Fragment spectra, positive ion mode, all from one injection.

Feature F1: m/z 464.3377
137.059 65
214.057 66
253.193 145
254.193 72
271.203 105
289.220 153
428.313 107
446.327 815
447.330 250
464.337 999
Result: The ion is C27H46NO5+. Class: Steroids and steroid derivatives. Confidence 0.96. Elutes at 215 s.
Peak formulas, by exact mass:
464.337: C27H46NO5+ precursor
446.327: C27H44NO4+ (H2O lost)
137.059: C8H9O2+
Ranked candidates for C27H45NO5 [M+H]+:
CC1CCC2N(C1)CC1C(C(O)CC3(O)C1CC1C3CC(O)C3CC(O)CCC31C)C2(C)O 14%
other 86%

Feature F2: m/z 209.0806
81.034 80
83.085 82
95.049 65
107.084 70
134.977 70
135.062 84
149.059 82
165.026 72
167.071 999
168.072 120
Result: The ion is C11H13O4+. Confidence 0.93. Elutes at 286 s.
Peak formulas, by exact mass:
167.071: C9H11O3+ (C2H2O lost)
95.049: C6H7O+ (C5H6O3 lost)
81.034: C5H5O+ (C6H8O3 lost)

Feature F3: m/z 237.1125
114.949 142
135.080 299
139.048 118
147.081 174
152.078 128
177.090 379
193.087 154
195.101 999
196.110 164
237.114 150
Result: The ion is C13H17O4+. Confidence 0.97. Elutes at 291 s.
Peak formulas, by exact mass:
237.114: C13H17O4+ precursor
195.101: C11H15O3+ (C2H2O lost)
177.090: C11H13O2+ (C2H4O2 lost)
135.080: C9H11O+ (C4H6O3 lost)

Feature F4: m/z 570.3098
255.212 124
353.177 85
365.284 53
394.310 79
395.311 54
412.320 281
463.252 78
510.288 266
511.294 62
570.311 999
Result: Likely formula C29H47NO8S ([M+H]+, ion C29H48NO8S+). Class: Steroids and steroid derivatives. Confidence 0.91. Elutes at 307 s.
Peak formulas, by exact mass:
570.311: C29H48NO8S+ precursor
511.294: C27H45NO6S+•
510.288: C27H44NO6S+ (C2H4O2 lost)
463.252: C26H39O5S+ (C3H9NO3 lost)
412.320: C27H42NO2+ (C2H6O6S lost)
394.310: C27H40NO+ (C2H8O7S lost)
365.284: C26H37O+
353.177: C19H29O4S+

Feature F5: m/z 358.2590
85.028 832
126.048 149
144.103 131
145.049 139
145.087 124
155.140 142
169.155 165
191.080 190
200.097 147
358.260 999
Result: Lipid: CAR 12:1;O (C19H35NO5, [M+H]+). Elutes at 315 s.
Peak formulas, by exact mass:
358.260: C19H36NO5+ precursor
145.049: C6H9O4+
144.103: C7H14NO2+
85.028: C4H5O2+

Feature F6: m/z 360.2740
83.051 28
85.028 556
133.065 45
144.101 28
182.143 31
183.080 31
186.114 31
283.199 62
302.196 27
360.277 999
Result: Lipid: CAR 12:0;O (C19H37NO5, [M+H]+). Only the carbons, unsaturation and extra oxygens of the chain are known. Elutes at 340 s.
Peak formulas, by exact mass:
360.277: C19H38NO5+ precursor
302.196: C15H28NO5+ (C4H10 lost)
144.101: C7H14NO2+
133.065: C9H9O+
85.028: C4H5O2+

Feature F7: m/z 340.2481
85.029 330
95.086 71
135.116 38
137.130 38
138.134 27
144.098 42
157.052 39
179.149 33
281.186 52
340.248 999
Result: The ion is C19H34NO4+. Class: Fatty Acyls. Confidence 0.95. Elutes at 349 s.
Peak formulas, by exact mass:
340.248: C19H34NO4+ precursor
135.116: C10H15+
95.086: C7H11+
85.029: C4H5O2+

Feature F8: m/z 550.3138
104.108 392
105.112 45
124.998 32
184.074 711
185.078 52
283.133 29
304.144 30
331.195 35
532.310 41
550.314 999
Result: The ion is C26H49NO9P+. Class: Glycerophospholipids. Confidence 0.99. Elutes at 361 s.
Peak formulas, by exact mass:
550.314: C26H49NO9P+ precursor
283.133: C18H19O3+
104.108: C5H14NO+

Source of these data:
Organism: Homo sapiens
Instrument: maXis 4G
Preparation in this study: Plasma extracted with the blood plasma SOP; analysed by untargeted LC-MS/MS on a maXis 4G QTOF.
Material: blood plasma
Clinical group: healthy
Dataset: Nobel twin study blood plasma
MassIVE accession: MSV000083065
